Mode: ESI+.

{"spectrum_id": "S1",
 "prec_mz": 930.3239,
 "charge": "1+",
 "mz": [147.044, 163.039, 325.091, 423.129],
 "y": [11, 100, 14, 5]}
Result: C41H56NO23+; most likely C41H52O23 as [M+NH4]+. No structure assigned. (p = 0.97). RT 4.5 min.
Assigned peaks: 423.129 = C20H23O10+ | 325.091 = C15H17O8+ | 147.044 = C9H7O2+

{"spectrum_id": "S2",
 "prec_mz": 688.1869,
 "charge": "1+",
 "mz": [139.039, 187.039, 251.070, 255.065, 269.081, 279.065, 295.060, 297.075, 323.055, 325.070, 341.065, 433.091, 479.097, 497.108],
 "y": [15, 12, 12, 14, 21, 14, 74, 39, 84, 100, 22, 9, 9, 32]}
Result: C32H34NO16+; most likely C32H30O16 as [M+NH4]+. No structure assigned. Class: 2-arylbenzofuran flavonoids. (p = 0.99). RT 4.5 min.
Assigned peaks: 497.108 = C25H21O11+ (C7H13NO5 lost) | 479.097 = C25H19O10+ | 433.091 = C24H17O8+ | 341.065 = C18H13O7+ | 325.070 = C18H13O6+ | 323.055 = C18H11O6+ | 297.075 = C17H13O5+ | 295.060 = C17H11O5+ | 279.065 = C17H11O4+ | 269.081 = C16H13O4+ | 255.065 = C15H11O4+ | 251.070 = C16H11O3+ | 187.039 = C11H7O3+ | 139.039 = C7H7O3+

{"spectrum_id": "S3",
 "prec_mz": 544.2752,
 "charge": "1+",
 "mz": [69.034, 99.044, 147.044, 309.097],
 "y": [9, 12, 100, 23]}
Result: C26H42NO11+; most likely C26H38O11 as [M+NH4]+. No structure assigned. (p = 0.97). RT 5.6 min.
Assigned peaks: 309.097 = C15H17O7+ | 147.044 = C9H7O2+ | 99.044 = C5H7O2+ | 69.034 = C4H5O+

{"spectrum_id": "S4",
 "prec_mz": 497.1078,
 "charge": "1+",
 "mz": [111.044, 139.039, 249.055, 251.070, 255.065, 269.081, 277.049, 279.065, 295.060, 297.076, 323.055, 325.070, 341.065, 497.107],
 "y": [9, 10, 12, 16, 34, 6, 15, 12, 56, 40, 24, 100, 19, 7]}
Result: The ion is C25H21O11+. (p = 0.98) May be an in-source fragment of S2. RT 4.5 min.
Assigned peaks: 497.107 = C25H21O11+ (precursor) | 341.065 = C18H13O7+ (C7H8O4 lost) | 325.070 = C18H13O6+ (C7H8O5 lost) | 323.055 = C18H11O6+ (C7H10O5 lost) | 297.076 = C17H13O5+ | 295.060 = C17H11O5+ | 279.065 = C17H11O4+ | 277.049 = C17H9O4+ | 269.081 = C16H13O4+ | 255.065 = C15H11O4+ | 251.070 = C16H11O3+ | 249.055 = C16H9O3+ | 139.039 = C7H7O3+ | 111.044 = C6H7O2+

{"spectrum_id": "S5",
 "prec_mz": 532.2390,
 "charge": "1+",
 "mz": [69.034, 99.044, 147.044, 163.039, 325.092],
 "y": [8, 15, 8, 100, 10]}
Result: C24H38NO12+; most likely C24H34O12 as [M+NH4]+. No structure assigned. (p = 0.97). RT 5.2 min.
Assigned peaks: 325.092 = C15H17O8+ | 147.044 = C9H7O2+ | 99.044 = C5H7O2+ | 69.034 = C4H5O+

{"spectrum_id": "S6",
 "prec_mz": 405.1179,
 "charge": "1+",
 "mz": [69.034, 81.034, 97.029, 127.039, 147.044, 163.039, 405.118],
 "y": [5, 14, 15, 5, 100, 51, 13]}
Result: The ion is C20H21O9+. (p = 0.94). RT 5.5 min.
Assigned peaks: 405.118 = C20H21O9+ (precursor) | 147.044 = C9H7O2+ | 127.039 = C6H7O3+ | 97.029 = C5H5O2+ | 81.034 = C5H5O+ | 69.034 = C4H5O+

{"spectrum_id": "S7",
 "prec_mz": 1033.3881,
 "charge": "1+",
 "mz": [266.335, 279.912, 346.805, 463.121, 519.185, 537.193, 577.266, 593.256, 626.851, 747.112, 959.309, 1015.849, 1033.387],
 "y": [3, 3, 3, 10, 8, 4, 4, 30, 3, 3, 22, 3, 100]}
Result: No confident match or formula. RT 6.6 min.

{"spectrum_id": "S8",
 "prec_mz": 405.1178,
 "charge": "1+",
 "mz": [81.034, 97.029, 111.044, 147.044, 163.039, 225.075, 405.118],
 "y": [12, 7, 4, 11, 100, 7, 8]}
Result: Ion formula probably C20H21O9+. (p = 0.71). RT 4.1 min.
Assigned peaks: 405.118 = C20H21O9+ (precursor) | 225.075 = C11H13O5+ (C9H8O4 lost) | 147.044 = C9H7O2+ | 111.044 = C6H7O2+ | 97.029 = C5H5O2+ | 81.034 = C5H5O+

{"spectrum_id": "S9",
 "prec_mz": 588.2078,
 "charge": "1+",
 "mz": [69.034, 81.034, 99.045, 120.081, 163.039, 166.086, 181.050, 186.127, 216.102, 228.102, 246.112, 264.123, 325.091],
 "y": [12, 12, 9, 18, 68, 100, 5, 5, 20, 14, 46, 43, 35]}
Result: The ion is C29H34NO12+. (p = 0.93). RT 4.7 min.
Assigned peaks: 325.091 = C15H17O8+ | 264.123 = C14H18NO4+ | 246.112 = C14H16NO3+ | 228.102 = C14H14NO2+ | 216.102 = C13H14NO2+ | 186.127 = C13H16N+ | 181.050 = C9H9O4+ | 166.086 = C9H12NO2+ | 120.081 = C8H10N+ | 99.045 = C5H7O2+ | 81.034 = C5H5O+ | 69.034 = C4H5O+

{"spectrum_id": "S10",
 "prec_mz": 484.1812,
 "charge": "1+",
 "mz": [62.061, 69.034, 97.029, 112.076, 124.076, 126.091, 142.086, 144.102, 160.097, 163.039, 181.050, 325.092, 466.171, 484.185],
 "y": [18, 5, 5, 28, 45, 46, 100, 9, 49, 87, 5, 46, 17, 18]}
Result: The ion is C22H30NO11+. (p = 0.99). RT 3.3 min.
Assigned peaks: 484.185 = C22H30NO11+ (precursor) | 466.171 = C22H28NO10+ (H2O lost) | 325.092 = C15H17O8+ (C7H13NO3 lost) | 181.050 = C9H9O4+ | 160.097 = C7H14NO3+ | 144.102 = C7H14NO2+ | 142.086 = C7H12NO2+ | 126.091 = C7H12NO+ | 124.076 = C7H10NO+ | 112.076 = C6H10NO+ | 97.029 = C5H5O2+ | 69.034 = C4H5O+ | 62.061 = C2H8NO+

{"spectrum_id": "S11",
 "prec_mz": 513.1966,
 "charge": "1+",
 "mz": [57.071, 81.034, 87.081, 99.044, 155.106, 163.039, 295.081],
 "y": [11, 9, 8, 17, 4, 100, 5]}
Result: Ion formula probably C24H33O12+. (p = 0.84). RT 4.8 min.
Assigned peaks: 295.081 = C14H15O7+ | 155.106 = C9H15O2+ | 99.044 = C5H7O2+ | 87.081 = C5H11O+ | 81.034 = C5H5O+ | 57.071 = C4H9+

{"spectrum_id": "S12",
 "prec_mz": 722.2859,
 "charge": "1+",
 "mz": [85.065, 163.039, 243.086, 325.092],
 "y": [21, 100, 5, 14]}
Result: Formula only (level 4): C31H44O18, [M+NH4]+. RT 3.9 min.
Assigned peaks: 325.092 = C15H17O8+ | 243.086 = C11H15O6+ | 85.065 = C5H9O+

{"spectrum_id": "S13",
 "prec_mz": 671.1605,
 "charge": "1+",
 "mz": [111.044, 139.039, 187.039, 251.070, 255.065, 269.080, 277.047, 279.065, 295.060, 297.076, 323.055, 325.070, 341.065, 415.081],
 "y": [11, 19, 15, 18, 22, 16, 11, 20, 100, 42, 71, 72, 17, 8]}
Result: C32H31O16+; most likely C32H30O16 as [M+H]+. No structure assigned. (p = 0.97). RT 4.5 min.
Assigned peaks: 415.081 = C24H15O7+ | 341.065 = C18H13O7+ | 325.070 = C18H13O6+ | 323.055 = C18H11O6+ | 297.076 = C17H13O5+ | 295.060 = C17H11O5+ | 279.065 = C17H11O4+ | 269.080 = C16H13O4+ | 255.065 = C15H11O4+ | 251.070 = C16H11O3+ | 187.039 = C11H7O3+ | 139.039 = C7H7O3+ | 111.044 = C6H7O2+

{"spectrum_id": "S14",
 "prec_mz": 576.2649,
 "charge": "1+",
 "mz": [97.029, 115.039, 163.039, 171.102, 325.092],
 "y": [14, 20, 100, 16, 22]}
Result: C26H42NO13+; most likely C26H38O13 as [M+NH4]+. No structure assigned. (p = 0.99). RT 4.8 min.
Assigned peaks: 325.092 = C15H17O8+ | 171.102 = C9H15O3+ | 115.039 = C5H7O3+ | 97.029 = C5H5O2+

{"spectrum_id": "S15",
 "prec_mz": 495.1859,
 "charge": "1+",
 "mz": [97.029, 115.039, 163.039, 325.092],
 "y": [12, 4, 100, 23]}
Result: The ion is C24H31O11+. (p = 0.97). RT 7.2 min.
Assigned peaks: 325.092 = C15H17O8+ (C9H14O3 lost) | 115.039 = C5H7O3+ | 97.029 = C5H5O2+

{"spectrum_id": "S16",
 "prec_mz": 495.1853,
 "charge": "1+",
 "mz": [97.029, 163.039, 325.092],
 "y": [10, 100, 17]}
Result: The ion is C24H31O11+. (p = 0.97). RT 5.9 min.
Assigned peaks: 325.092 = C15H17O8+ (C9H14O3 lost) | 97.029 = C5H5O2+

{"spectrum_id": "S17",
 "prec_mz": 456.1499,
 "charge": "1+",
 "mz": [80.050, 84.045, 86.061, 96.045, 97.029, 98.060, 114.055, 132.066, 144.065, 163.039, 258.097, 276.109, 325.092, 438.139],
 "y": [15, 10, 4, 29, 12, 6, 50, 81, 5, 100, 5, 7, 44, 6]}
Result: The ion is C20H26NO11+. (p = 0.97). RT 3.8 min.
Assigned peaks: 438.139 = C20H24NO10+ (H2O lost) | 325.092 = C15H17O8+ (C5H9NO3 lost) | 276.109 = C11H18NO7+ (C9H8O4 lost) | 258.097 = C11H16NO6+ (C9H10O5 lost) | 144.065 = C6H10NO3+ | 132.066 = C5H10NO3+ | 114.055 = C5H8NO2+ | 98.060 = C5H8NO+ | 97.029 = C5H5O2+ | 96.045 = C5H6NO+ | 86.061 = C4H8NO+ | 84.045 = C4H6NO+ | 80.050 = C5H6N+

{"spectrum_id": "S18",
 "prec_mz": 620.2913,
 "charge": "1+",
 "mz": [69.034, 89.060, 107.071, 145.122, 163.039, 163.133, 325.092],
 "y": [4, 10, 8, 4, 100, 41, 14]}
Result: C28H46NO14+; most likely C28H42O14 as [M+NH4]+. No structure assigned. (p = 0.98). RT 5.4 min.
Assigned peaks: 325.092 = C15H17O8+ | 163.133 = C8H19O3+ | 145.122 = C8H17O2+ | 107.071 = C4H11O3+ | 89.060 = C4H9O2+ | 69.034 = C4H5O+

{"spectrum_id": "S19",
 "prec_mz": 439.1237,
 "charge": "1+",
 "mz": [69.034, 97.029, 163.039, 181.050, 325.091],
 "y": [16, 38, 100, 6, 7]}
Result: C20H23O11+; most likely C20H22O11 as [M+H]+. No structure assigned. (p = 0.82). RT 2.8 min.
Chance of each structure for C20H22O11 [M+H]+: O=C(C=Cc1ccc(O)c(O)c1)OCC1OC(OCC2=CCOC2=O)C(O)C(O)C1O (in silico), p=0.14 | something else, p=0.86
Assigned peaks: 325.091 = C15H17O8+ (C5H6O3 lost) | 181.050 = C9H9O4+ | 97.029 = C5H5O2+ | 69.034 = C4H5O+

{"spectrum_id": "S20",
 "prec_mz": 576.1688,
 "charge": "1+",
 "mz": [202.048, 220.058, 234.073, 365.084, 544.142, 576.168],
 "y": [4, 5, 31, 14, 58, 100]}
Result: C25H31NNaO13+; most likely C25H31NO13 as [M+Na]+. No structure assigned. (p = 0.93). RT 4.4 min.
Assigned peaks: 576.168 = C25H31NNaO13+ (precursor) | 544.142 = C24H27NNaO12+ (CH4O lost) | 365.084 = C15H18NaO9+ | 234.073 = C10H13NNaO4+ | 220.058 = C9H11NNaO4+ | 202.048 = C9H9NNaO3+

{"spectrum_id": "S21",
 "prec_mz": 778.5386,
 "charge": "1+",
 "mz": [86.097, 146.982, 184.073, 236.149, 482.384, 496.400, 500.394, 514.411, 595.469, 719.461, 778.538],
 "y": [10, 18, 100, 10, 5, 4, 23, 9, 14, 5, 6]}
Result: The ion is C42H78NNaO8P+. Class: Glycerophospholipids. (p = 0.97). RT 8.2 min.
Assigned peaks: 778.538 = C42H78NNaO8P+ (precursor) | 719.461 = C39H69NaO8P+ (C3H9N lost) | 236.149 = C10H22NO5+ | 146.982 = C2H5NaO4P+ | 86.097 = C5H12N+

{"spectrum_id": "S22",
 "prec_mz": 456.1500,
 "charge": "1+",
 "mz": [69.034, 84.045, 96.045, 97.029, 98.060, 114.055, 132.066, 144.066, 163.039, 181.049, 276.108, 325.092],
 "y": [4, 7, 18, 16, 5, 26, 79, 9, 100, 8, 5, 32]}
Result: The ion is C20H26NO11+. (p = 0.97). RT 4.8 min.
Assigned peaks: 325.092 = C15H17O8+ (C5H9NO3 lost) | 276.108 = C11H18NO7+ (C9H8O4 lost) | 181.049 = C9H9O4+ | 144.066 = C6H10NO3+ | 132.066 = C5H10NO3+ | 114.055 = C5H8NO2+ | 98.060 = C5H8NO+ | 97.029 = C5H5O2+ | 96.045 = C5H6NO+ | 84.045 = C4H6NO+ | 69.034 = C4H5O+

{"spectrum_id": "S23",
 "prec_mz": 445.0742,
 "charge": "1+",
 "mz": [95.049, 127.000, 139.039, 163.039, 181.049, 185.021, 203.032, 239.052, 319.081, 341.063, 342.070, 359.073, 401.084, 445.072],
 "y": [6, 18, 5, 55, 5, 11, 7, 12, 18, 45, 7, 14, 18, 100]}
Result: C19H18NaO11+; most likely C19H18O11 as [M+Na]+. No structure assigned. (p = 0.98). RT 4.6 min.
Assigned peaks: 445.072 = C19H18NaO11+ (precursor) | 401.084 = C18H18NaO9+ (CO2 lost) | 359.073 = C16H16NaO8+ (C3H2O3 lost) | 342.070 = C16H15NaO7+• | 341.063 = C16H14NaO7+ (C3H4O4 lost) | 319.081 = C16H15O7+ (C3H3NaO4 lost) | 239.052 = C9H12NaO6+ | 203.032 = C9H8NaO4+ | 185.021 = C9H6NaO3+ | 181.049 = C9H9O4+ | 139.039 = C7H7O3+ | 127.000 = C3H4NaO4+ | 95.049 = C6H7O+

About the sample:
Source: Dicksonia antarctica
Mass spectrometer: Orbitrap Fusion
Setting: botanical garden, adult live plants
Material: leaf
Project: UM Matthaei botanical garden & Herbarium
Tags: Plant peptides
MassIVE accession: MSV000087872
